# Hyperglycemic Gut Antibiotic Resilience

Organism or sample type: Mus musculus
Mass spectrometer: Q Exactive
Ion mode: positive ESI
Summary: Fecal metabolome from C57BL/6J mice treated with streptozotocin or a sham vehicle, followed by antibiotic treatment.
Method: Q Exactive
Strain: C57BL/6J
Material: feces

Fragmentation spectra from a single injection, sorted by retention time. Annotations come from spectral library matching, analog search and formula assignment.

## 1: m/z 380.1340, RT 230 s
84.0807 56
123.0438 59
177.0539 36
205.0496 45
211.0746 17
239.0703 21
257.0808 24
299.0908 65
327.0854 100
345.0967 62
Composition C18H22NO8+; not identified further. Confidence 0.97.
Peak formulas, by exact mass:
  123.0438: C7H7O2+
  177.0539: C10H9O3+
  205.0496: C11H9O4+
  211.0746: C14H11O2+
  239.0703: C15H11O3+
  257.0808: C15H13O4+
  299.0908: C17H15O5+ (CH7NO3 lost)
  327.0854: C18H15O6+ (2 H2O + NH3 lost)
  345.0967: C18H17O7+ (H2O + NH3 lost)

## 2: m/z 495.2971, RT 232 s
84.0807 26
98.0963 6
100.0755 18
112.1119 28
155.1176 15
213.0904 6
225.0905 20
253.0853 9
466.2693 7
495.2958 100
Likely formula C28H38N4O4 ([M+H]+, ion C28H39N4O4+). Class: Macrolactams. Confidence 0.97.
Peak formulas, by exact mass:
  84.0807: C5H10N+
  98.0963: C6H12N+
  100.0755: C5H10NO+
  112.1119: C7H14N+
  155.1176: C8H15N2O+
  213.0904: C14H13O2+
  225.0905: C15H13O2+
  253.0853: C16H13O3+
  466.2693: C27H36N3O4+ (CH3N lost)
  495.2958: precursor
Chance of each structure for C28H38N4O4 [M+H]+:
  O=C1CC2NCCCNCCCCN(CCCN1)C(=O)CCc1ccc(O)c(c1)Oc1ccc2cc1 (in silico), p=17%
  O=C1CC2NCCCNCCCCN(CCCN1)C(=O)C(Cc1ccc(O)cc1)c1cc2ccc1O (in silico), p=3%
  something else, p=80%

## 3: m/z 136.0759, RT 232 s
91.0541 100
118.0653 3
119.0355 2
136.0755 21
Composition C8H10NO+; not identified further. Class: Benzene and substituted derivatives. Confidence 1.00.
Peak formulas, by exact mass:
  91.0541: C7H7+ (CH3NO lost)
  136.0755: precursor

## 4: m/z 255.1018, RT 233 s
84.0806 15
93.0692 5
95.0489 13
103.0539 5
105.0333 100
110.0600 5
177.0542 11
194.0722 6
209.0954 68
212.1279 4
Level 2: Ketoprofen | C16H14O3 | [M+H]+ | CC(C(=O)O)c1cccc(C(=O)c2ccccc2)c1 A positional isomer or stereoisomer could give the same spectrum. Compound class: Benzenoids > Benzene and substituted derivatives.
Peak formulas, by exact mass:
  93.0692: C7H9+
  95.0489: C6H7O+
  103.0539: C8H7+
  105.0333: C7H5O+ benzoyl
  177.0542: C10H9O3+ from *C(=O)c1cccc(C(C)C(=O)O)c1
  209.0954: C15H13O+ (CH2O2 lost)

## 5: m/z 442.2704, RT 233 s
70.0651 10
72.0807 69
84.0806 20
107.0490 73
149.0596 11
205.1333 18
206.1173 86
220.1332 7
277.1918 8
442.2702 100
Likely formula C25H35N3O4 ([M+H]+, ion C25H36N3O4+). Class: Phenols. Confidence 0.98.
Peak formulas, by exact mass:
  70.0651: C4H8N+
  72.0807: C4H10N+
  84.0806: C5H10N+
  107.0490: C7H7O+
  149.0596: C9H9O2+
  205.1333: C12H17N2O+
  206.1173: C12H16NO2+
  220.1332: C13H18NO2+
  277.1918: C16H25N2O2+
  442.2702: precursor
Chance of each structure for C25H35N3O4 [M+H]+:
  NCCCCN(CCCNC(=O)CCc1ccc(O)cc1)C(=O)CCc1ccc(O)cc1 (in silico), p=17%
  O=C(CCc1ccc(O)cc1)NCCCCNCCCNC(=O)CCc1ccc(O)cc1 (in silico), p=3%
  something else, p=80%

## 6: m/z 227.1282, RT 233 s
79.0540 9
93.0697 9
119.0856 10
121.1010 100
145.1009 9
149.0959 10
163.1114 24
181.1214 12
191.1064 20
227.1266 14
Composition C12H19O4+; not identified further. Confidence 1.00.
Peak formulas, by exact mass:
  79.0540: C6H7+
  93.0697: C7H9+
  119.0856: C9H11+
  121.1010: C9H13+
  145.1009: C11H13+ (CH6O4 lost)
  149.0959: C10H13O+ (C2H6O3 lost)
  163.1114: C11H15O+ (CH2O2 + H2O lost)
  181.1214: C11H17O2+ (CH2O2 lost)
  191.1064: C12H15O2+ (2 H2O lost)
  227.1266: precursor

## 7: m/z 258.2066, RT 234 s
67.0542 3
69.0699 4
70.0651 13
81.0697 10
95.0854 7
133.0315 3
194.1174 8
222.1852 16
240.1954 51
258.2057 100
Likely formula C14H27NO3 ([M+H]+, ion C14H28NO3+). Confidence 0.96.
Peak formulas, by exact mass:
  67.0542: C5H7+
  69.0699: C5H9+
  70.0651: C4H8N+
  81.0697: C6H9+
  95.0854: C7H11+
  222.1852: C14H24NO+ (2 H2O lost)
  240.1954: C14H26NO2+ (H2O lost)
  258.2057: precursor
Chance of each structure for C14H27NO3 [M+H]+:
  CC1NC(CCCCCCCC(=O)O)CCC1O, p=46%
  something else, p=54%

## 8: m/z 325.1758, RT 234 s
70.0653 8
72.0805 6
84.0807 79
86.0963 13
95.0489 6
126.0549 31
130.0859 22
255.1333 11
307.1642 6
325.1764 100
Likely formula C16H24N2O5 ([M+H]+, ion C16H25N2O5+). Class: Carboxylic acids and derivatives. Confidence 0.85.
Peak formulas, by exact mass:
  70.0653: C4H8N+
  72.0805: C4H10N+
  84.0807: C5H10N+
  86.0963: C5H12N+
  95.0489: C6H7O+
  126.0549: C6H8NO2+
  130.0859: C6H12NO2+
  255.1333: C12H19N2O4+ (C4H6O lost)
  307.1642: C16H23N2O4+ (H2O lost)
  325.1764: precursor

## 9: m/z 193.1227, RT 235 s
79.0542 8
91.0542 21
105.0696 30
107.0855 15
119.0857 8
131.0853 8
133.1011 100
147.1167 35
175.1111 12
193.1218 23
Composition C12H17O2+; not identified further. Confidence 1.00.
Peak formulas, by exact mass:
  79.0542: C6H7+
  91.0542: C7H7+
  105.0696: C8H9+ (C4H8O2 lost)
  107.0855: C8H11+ (C4H6O2 lost)
  119.0857: C9H11+ (C3H6O2 lost)
  131.0853: C10H11+ (C2H6O2 lost)
  133.1011: C10H13+ (C2H4O2 lost)
  147.1167: C11H15+ (CH2O2 lost)
  175.1111: C12H15O+ (H2O lost)
  193.1218: precursor

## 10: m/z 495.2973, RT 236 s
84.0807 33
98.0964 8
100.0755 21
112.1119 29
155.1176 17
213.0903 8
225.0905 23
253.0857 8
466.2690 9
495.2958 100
Likely formula C28H38N4O4 ([M+H]+, ion C28H39N4O4+). Class: Macrolactams. Confidence 0.97.
Peak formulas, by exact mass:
  84.0807: C5H10N+
  98.0964: C6H12N+
  100.0755: C5H10NO+
  112.1119: C7H14N+
  155.1176: C8H15N2O+
  213.0903: C14H13O2+
  225.0905: C15H13O2+
  253.0857: C16H13O3+
  466.2690: C27H36N3O4+ (CH3N lost)
  495.2958: precursor
Chance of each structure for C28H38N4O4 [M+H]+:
  O=C1CC2NCCCNCCCCN(CCCN1)C(=O)CCc1ccc(O)c(c1)Oc1ccc2cc1 (in silico), p=17%
  O=C1CC2NCCCNCCCCN(CCCN1)C(=O)C(Cc1ccc(O)cc1)c1cc2ccc1O (in silico), p=3%
  something else, p=80%

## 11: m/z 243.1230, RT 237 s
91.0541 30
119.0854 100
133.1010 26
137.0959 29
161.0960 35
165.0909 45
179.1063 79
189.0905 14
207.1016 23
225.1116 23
Composition C12H19O5+; not identified further. Confidence 1.00.
Peak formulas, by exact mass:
  91.0541: C7H7+
  119.0854: C9H11+
  133.1010: C10H13+
  137.0959: C9H13O+
  161.0960: C11H13O+ (CH6O4 lost)
  165.0909: C10H13O2+ (C2H6O3 lost)
  179.1063: C11H15O2+ (CH2O2 + H2O lost)
  189.0905: C12H13O2+ (3 H2O lost)
  207.1016: C12H15O3+ (2 H2O lost)
  225.1116: C12H17O4+ (H2O lost)

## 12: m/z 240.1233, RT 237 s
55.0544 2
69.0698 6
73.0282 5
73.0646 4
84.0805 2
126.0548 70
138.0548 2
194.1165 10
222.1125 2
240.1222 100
Composition C12H18NO4+; not identified further. Class: Carboxylic acids and derivatives. Confidence 1.00.
Peak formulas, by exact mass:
  69.0698: C5H9+
  73.0282: C3H5O2+
  73.0646: C4H9O+
  126.0548: C6H8NO2+
  194.1165: C11H16NO2+ (CH2O2 lost)
  240.1222: precursor

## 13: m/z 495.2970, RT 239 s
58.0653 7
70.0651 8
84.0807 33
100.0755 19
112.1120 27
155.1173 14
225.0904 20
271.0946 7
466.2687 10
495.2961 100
Likely formula C28H38N4O4 ([M+H]+, ion C28H39N4O4+). Class: Macrolactams. Confidence 0.96.
Peak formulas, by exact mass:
  58.0653: C3H8N+
  70.0651: C4H8N+
  84.0807: C5H10N+
  100.0755: C5H10NO+
  112.1120: C7H14N+
  155.1173: C8H15N2O+
  225.0904: C15H13O2+
  271.0946: C14H13N3O3+•
  466.2687: C27H36N3O4+ (CH3N lost)
  495.2961: precursor
Chance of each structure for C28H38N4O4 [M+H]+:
  O=C1CC2NCCCNCCCCN(CCCN1)C(=O)CCc1ccc(O)c(c1)Oc1ccc2cc1 (in silico), p=17%
  O=C1CC2NCCCNCCCCN(CCCN1)C(=O)C(Cc1ccc(O)cc1)c1cc2ccc1O (in silico), p=3%
  something else, p=80%

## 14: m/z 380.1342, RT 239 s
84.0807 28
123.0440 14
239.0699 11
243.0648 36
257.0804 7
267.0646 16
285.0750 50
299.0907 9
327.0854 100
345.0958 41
Composition C18H22NO8+; not identified further. Confidence 0.98.
Peak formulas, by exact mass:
  123.0440: C7H7O2+
  239.0699: C15H11O3+
  243.0648: C14H11O4+
  257.0804: C15H13O4+
  267.0646: C16H11O4+
  285.0750: C16H13O5+ (C2H9NO3 lost)
  299.0907: C17H15O5+ (CH7NO3 lost)
  327.0854: C18H15O6+ (2 H2O + NH3 lost)
  345.0958: C18H17O7+ (H2O + NH3 lost)

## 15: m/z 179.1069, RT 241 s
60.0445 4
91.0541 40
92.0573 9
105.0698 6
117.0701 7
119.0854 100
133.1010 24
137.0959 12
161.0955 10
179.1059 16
Composition C11H15O2+; not identified further. Confidence 1.00.
Peak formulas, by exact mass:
  91.0541: C7H7+ (C4H8O2 lost)
  105.0698: C8H9+ (C3H6O2 lost)
  117.0701: C9H9+ (C2H6O2 lost)
  119.0854: C9H11+ (C2H4O2 lost)
  133.1010: C10H13+ (CH2O2 lost)
  137.0959: C9H13O+ (C2H2O lost)
  161.0955: C11H13O+ (H2O lost)
  179.1059: precursor

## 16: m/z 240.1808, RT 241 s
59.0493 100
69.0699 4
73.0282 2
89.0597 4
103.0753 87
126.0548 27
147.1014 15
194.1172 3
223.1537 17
[M+NH4]+ of C10H22O5: Tetraglyme, COCCOCCOCCOCCOC. Class: Organooxygen compounds. Confidence 0.99.
Peak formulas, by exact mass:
  59.0493: C3H7O+
  103.0753: C5H11O2+ from *CCOCCOC
  147.1014: C7H15O3+ from *CCOCCOCCOC
  223.1537: C10H23O5+ (NH3 lost)
Chance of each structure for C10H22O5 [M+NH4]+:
  Tetraglyme, COCCOCCOCCOCCOC, p=99%
  something else, p=1%

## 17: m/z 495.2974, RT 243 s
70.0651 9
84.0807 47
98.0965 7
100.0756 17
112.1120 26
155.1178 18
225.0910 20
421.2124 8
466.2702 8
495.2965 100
Likely formula C28H38N4O4 ([M+H]+, ion C28H39N4O4+). Class: Macrolactams. Confidence 0.94.
Peak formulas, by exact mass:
  70.0651: C4H8N+
  84.0807: C5H10N+
  98.0965: C6H12N+
  100.0756: C5H10NO+
  112.1120: C7H14N+
  155.1178: C8H15N2O+
  225.0910: C15H13O2+
  421.2124: C25H29N2O4+ (C3H10N2 lost)
  466.2702: C27H36N3O4+ (CH3N lost)
  495.2965: precursor
Chance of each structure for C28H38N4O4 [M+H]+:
  O=C1CC2NCCCNCCCCN(CCCN1)C(=O)CCc1ccc(O)c(c1)Oc1ccc2cc1 (in silico), p=17%
  O=C1CC2NCCCNCCCCN(CCCN1)C(=O)C(Cc1ccc(O)cc1)c1cc2ccc1O (in silico), p=3%
  something else, p=80%

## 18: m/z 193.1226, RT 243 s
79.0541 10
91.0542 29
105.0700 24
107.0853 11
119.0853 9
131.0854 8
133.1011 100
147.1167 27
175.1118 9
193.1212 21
Composition C12H17O2+; not identified further. Confidence 1.00.
Peak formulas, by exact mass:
  79.0541: C6H7+
  91.0542: C7H7+
  105.0700: C8H9+ (C4H8O2 lost)
  107.0853: C8H11+ (C4H6O2 lost)
  119.0853: C9H11+ (C3H6O2 lost)
  131.0854: C10H11+ (C2H6O2 lost)
  133.1011: C10H13+ (C2H4O2 lost)
  147.1167: C11H15+ (CH2O2 lost)
  175.1118: C12H15O+ (H2O lost)
  193.1212: precursor

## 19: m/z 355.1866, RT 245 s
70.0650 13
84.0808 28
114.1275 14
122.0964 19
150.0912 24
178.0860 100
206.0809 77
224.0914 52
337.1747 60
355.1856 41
Likely formula C17H26N2O6 ([M+H]+, ion C17H27N2O6+). Class: Carboxylic acids and derivatives. Confidence 0.88.
Peak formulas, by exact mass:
  70.0650: C4H8N+
  84.0808: C5H10N+
  114.1275: C7H16N+
  122.0964: C8H12N+
  150.0912: C9H12NO+
  178.0860: C10H12NO2+
  206.0809: C11H12NO3+
  224.0914: C11H14NO4+
  337.1747: C17H25N2O5+ (H2O lost)
  355.1856: precursor

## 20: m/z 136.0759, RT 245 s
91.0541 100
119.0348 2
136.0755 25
Composition C8H10NO+; not identified further. Class: Benzene and substituted derivatives. Confidence 1.00.
Peak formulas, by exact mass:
  91.0541: C7H7+ (CH3NO lost)
  136.0755: precursor

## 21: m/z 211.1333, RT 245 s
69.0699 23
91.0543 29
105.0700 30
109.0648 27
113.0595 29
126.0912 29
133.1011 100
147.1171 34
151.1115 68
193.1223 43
Jasmonic acid, C12H18O3, [M+H]+, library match (level 2). SMILES CCC=CCC1C(=O)CCC1CC(=O)O No standard was run, so an isomer is possible. Compound class: Lipids and lipid-like molecules > Fatty Acyls.
Peak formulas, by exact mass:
  69.0699: C5H9+ from *CC=CCC
  91.0543: C7H7+
  105.0700: C8H9+
  109.0648: C7H9O+
  113.0595: C6H9O2+ (C6H10O lost)
  133.1011: C10H13+ (C2H6O3 lost)
  147.1171: C11H15+ (CH2O2 + H2O lost)
  151.1115: C10H15O+ from *C1CCC(=O)C1CC=CCC
  193.1223: C12H17O2+ (H2O lost)

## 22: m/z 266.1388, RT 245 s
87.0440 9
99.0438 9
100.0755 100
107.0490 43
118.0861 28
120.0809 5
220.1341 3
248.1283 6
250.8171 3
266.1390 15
Composition C14H20NO4+; not identified further. Confidence 1.00.
Peak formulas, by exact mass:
  87.0440: C4H7O2+
  99.0438: C5H7O2+
  100.0755: C5H10NO+
  107.0490: C7H7O+
  118.0861: C5H12NO2+
  120.0809: C8H10N+
  248.1283: C14H18NO3+ (H2O lost)
  266.1390: precursor

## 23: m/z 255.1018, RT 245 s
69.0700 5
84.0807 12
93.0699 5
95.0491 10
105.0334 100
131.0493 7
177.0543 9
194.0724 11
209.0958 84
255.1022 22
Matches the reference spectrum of Ketoprofen. Formula C16H14O3, ion [M+H]+, structure CC(C(=O)O)c1cccc(C(=O)c2ccccc2)c1. Compound class: Benzenoids > Benzene and substituted derivatives.
Peak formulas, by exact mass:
  93.0699: C7H9+
  95.0491: C6H7O+
  105.0334: C7H5O+ benzoyl
  131.0493: C9H7O+
  177.0543: C10H9O3+ from *C(=O)c1cccc(C(C)C(=O)O)c1
  194.0724: C14H10O+•
  209.0958: C15H13O+ (CH2O2 lost)
  255.1022: precursor

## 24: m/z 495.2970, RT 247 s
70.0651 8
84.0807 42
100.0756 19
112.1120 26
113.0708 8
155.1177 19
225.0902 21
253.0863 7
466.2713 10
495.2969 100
Likely formula C28H38N4O4 ([M+H]+, ion C28H39N4O4+). Class: Macrolactams. Confidence 0.95.
Peak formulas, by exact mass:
  70.0651: C4H8N+
  84.0807: C5H10N+
  100.0756: C5H10NO+
  112.1120: C7H14N+
  113.0708: C5H9N2O+
  155.1177: C8H15N2O+
  225.0902: C15H13O2+
  253.0863: C16H13O3+
  466.2713: C27H36N3O4+ (CH3N lost)
  495.2969: precursor
Chance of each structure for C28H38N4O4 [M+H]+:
  O=C1CC2NCCCNCCCCN(CCCN1)C(=O)CCc1ccc(O)c(c1)Oc1ccc2cc1 (in silico), p=17%
  O=C1CC2NCCCNCCCCN(CCCN1)C(=O)C(Cc1ccc(O)cc1)c1cc2ccc1O (in silico), p=3%
  something else, p=80%

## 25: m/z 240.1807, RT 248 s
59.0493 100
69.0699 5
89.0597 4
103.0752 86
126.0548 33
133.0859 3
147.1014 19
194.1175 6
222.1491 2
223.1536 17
[M+NH4]+ of C10H22O5: Tetraglyme, COCCOCCOCCOCCOC. Class: Organooxygen compounds. Confidence 0.99.
Peak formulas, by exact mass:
  59.0493: C3H7O+
  69.0699: C5H9+
  103.0752: C5H11O2+ from *CCOCCOC
  147.1014: C7H15O3+ from *CCOCCOCCOC
  223.1536: C10H23O5+ (NH3 lost)
Chance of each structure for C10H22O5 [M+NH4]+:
  Tetraglyme, COCCOCCOCCOCCOC, p=99%
  something else, p=1%

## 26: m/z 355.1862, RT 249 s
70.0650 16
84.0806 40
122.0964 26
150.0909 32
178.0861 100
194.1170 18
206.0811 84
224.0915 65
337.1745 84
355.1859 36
Likely formula C17H26N2O6 ([M+H]+, ion C17H27N2O6+). Class: Carboxylic acids and derivatives. Confidence 0.88.
Peak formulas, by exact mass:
  70.0650: C4H8N+
  84.0806: C5H10N+
  122.0964: C8H12N+
  150.0909: C9H12NO+
  178.0861: C10H12NO2+
  194.1170: C11H16NO2+
  206.0811: C11H12NO3+
  224.0915: C11H14NO4+
  337.1745: C17H25N2O5+ (H2O lost)
  355.1859: precursor

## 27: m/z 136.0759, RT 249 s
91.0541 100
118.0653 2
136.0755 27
Composition C8H10NO+; not identified further. Class: Benzene and substituted derivatives. Confidence 1.00.
Peak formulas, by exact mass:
  91.0541: C7H7+ (CH3NO lost)
  136.0755: precursor

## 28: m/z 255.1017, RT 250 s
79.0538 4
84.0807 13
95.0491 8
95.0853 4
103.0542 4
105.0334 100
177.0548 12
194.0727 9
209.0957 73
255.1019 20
Ketoprofen, C16H14O3, [M+H]+, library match (level 2). SMILES CC(C(=O)O)c1cccc(C(=O)c2ccccc2)c1 A positional isomer or stereoisomer could give the same spectrum. Compound class: Benzenoids > Benzene and substituted derivatives.
Peak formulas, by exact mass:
  79.0538: C6H7+ from *c1ccccc1
  95.0491: C6H7O+
  103.0542: C8H7+
  105.0334: C7H5O+ benzoyl
  177.0548: C10H9O3+ from *C(=O)c1cccc(C(C)C(=O)O)c1
  209.0957: C15H13O+ (CH2O2 lost)
  255.1019: precursor

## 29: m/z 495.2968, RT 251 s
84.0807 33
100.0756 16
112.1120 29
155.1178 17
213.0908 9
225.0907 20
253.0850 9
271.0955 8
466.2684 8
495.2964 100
Likely formula C28H38N4O4 ([M+H]+, ion C28H39N4O4+). Class: Macrolactams. Confidence 0.95.
Peak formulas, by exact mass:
  84.0807: C5H10N+
  100.0756: C5H10NO+
  112.1120: C7H14N+
  155.1178: C8H15N2O+
  213.0908: C14H13O2+
  225.0907: C15H13O2+
  253.0850: C16H13O3+
  271.0955: C16H15O4+
  466.2684: C27H36N3O4+ (CH3N lost)
  495.2964: precursor
Chance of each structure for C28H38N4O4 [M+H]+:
  O=C1CC2NCCCNCCCCN(CCCN1)C(=O)CCc1ccc(O)c(c1)Oc1ccc2cc1 (in silico), p=17%
  O=C1CC2NCCCNCCCCN(CCCN1)C(=O)C(Cc1ccc(O)cc1)c1cc2ccc1O (in silico), p=3%
  something else, p=80%

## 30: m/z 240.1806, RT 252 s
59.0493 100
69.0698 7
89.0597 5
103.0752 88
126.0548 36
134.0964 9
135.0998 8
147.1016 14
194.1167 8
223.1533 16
[M+NH4]+ of C10H22O5: Tetraglyme, COCCOCCOCCOCCOC. Class: Organooxygen compounds. Confidence 0.97.
Peak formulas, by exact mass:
  59.0493: C3H7O+
  69.0698: C5H9+
  89.0597: C4H9O2+ from *COCCOC
  103.0752: C5H11O2+ from *CCOCCOC
  147.1016: C7H15O3+ from *CCOCCOCCOC
  223.1533: C10H23O5+ (NH3 lost)
Chance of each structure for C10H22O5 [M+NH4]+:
  Tetraglyme, COCCOCCOCCOCCOC, p=97%
  something else, p=3%

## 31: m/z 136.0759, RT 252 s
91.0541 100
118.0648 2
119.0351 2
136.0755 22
Composition C8H10NO+; not identified further. Class: Benzene and substituted derivatives. Confidence 1.00.
Peak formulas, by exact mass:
  91.0541: C7H7+ (CH3NO lost)
  136.0755: precursor

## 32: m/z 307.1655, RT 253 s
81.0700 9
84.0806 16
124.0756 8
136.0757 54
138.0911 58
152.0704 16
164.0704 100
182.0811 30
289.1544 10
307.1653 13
Composition C16H23N2O4+; not identified further. Confidence 0.99.
Peak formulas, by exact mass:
  81.0700: C6H9+
  84.0806: C5H10N+
  124.0756: C7H10NO+
  136.0757: C8H10NO+
  138.0911: C8H12NO+
  152.0704: C8H10NO2+
  164.0704: C9H10NO2+
  182.0811: C9H12NO3+
  289.1544: C16H21N2O3+ (H2O lost)
  307.1653: precursor

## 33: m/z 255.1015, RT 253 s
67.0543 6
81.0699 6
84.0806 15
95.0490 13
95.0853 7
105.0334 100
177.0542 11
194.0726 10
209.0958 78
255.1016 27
[M+H]+, C16H14O3, C(=O)(c1ccccc1)c1cccc(C(C)C(=O)O)c1, Ketoprofen [level 2] Regioisomers cannot be ruled out by MS2. Class: Benzenoids / Benzene and substituted derivatives.
Peak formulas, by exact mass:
  95.0490: C6H7O+
  105.0334: C7H5O+ benzoyl
  177.0542: C10H9O3+ from *C(=O)c1cccc(C(C)C(=O)O)c1
  209.0958: C15H13O+ (CH2O2 lost)
  255.1016: precursor

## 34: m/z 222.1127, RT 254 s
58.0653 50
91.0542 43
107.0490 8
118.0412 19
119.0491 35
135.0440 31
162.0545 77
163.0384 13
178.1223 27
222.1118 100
Composition C12H16NO3+; not identified further. Confidence 1.00.
Peak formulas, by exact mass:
  58.0653: C3H8N+
  91.0542: C7H7+
  107.0490: C7H7O+
  118.0412: C8H6O+•
  119.0491: C8H7O+
  135.0440: C8H7O2+ (C4H9NO lost)
  162.0545: C9H8NO2+ (C3H8O lost)
  163.0384: C9H7O3+ (C3H9N lost)
  178.1223: C11H16NO+ (CO2 lost)
  222.1118: precursor

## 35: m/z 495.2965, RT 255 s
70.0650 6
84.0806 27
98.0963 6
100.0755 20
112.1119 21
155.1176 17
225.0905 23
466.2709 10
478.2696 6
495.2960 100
Likely formula C28H38N4O4 ([M+H]+, ion C28H39N4O4+). Class: Macrolactams. Confidence 0.96.
Peak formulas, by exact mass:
  70.0650: C4H8N+
  84.0806: C5H10N+
  98.0963: C6H12N+
  100.0755: C5H10NO+
  112.1119: C7H14N+
  155.1176: C8H15N2O+
  225.0905: C15H13O2+
  466.2709: C27H36N3O4+ (CH3N lost)
  478.2696: C28H36N3O4+ (NH3 lost)
  495.2960: precursor
Chance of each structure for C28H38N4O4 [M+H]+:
  O=C1CC2NCCCNCCCCN(CCCN1)C(=O)CCc1ccc(O)c(c1)Oc1ccc2cc1 (in silico), p=17%
  O=C1CC2NCCCNCCCCN(CCCN1)C(=O)C(Cc1ccc(O)cc1)c1cc2ccc1O (in silico), p=3%
  something else, p=80%

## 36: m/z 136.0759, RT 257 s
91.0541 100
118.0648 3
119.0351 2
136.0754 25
Composition C8H10NO+; not identified further. Class: Benzene and substituted derivatives. Confidence 1.00.
Peak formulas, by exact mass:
  91.0541: C7H7+ (CH3NO lost)
  136.0754: precursor

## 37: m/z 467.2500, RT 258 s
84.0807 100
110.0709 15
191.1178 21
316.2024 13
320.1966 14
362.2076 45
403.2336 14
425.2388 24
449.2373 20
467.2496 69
Likely formula C22H34N4O7 ([M+H]+, ion C22H35N4O7+). Class: Carboxylic acids and derivatives. Confidence 0.94.
Peak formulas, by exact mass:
  84.0807: C5H10N+
  110.0709: C5H8N3+
  191.1178: C11H15N2O+
  316.2024: C18H26N3O2+
  320.1966: C17H26N3O3+
  362.2076: C19H28N3O4+
  403.2336: C21H31N4O4+ (CH2O2 + H2O lost)
  425.2388: C20H33N4O6+ (C2H2O lost)
  449.2373: C22H33N4O6+ (H2O lost)
  467.2496: precursor

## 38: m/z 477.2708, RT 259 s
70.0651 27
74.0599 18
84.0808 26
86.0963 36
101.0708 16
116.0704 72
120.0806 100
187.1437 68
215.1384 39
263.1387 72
Likely formula C24H36N4O6 ([M+H]+, ion C24H37N4O6+). Class: Polypeptides. Confidence 1.00.
Peak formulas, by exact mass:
  70.0651: C4H8N+
  74.0599: C3H8NO+
  84.0808: C5H10N+
  86.0963: C5H12N+
  101.0708: C4H9N2O+
  116.0704: C5H10NO2+
  120.0806: C8H10N+
  187.1437: C9H19N2O2+
  215.1384: C10H19N2O3+
  263.1387: C14H19N2O3+
Chance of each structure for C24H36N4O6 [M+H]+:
  CCC(C)C(NC(=O)C(N)C(C)O)C(=O)NC(Cc1ccccc1)C(=O)N1CCCC1C(=O)O (in silico), p=19%
  CC(C)CC(NC(=O)C(N)C(C)O)C(=O)NC(Cc1ccccc1)C(=O)N1CCCC1C(=O)O (in silico), p=3%
  something else, p=78%
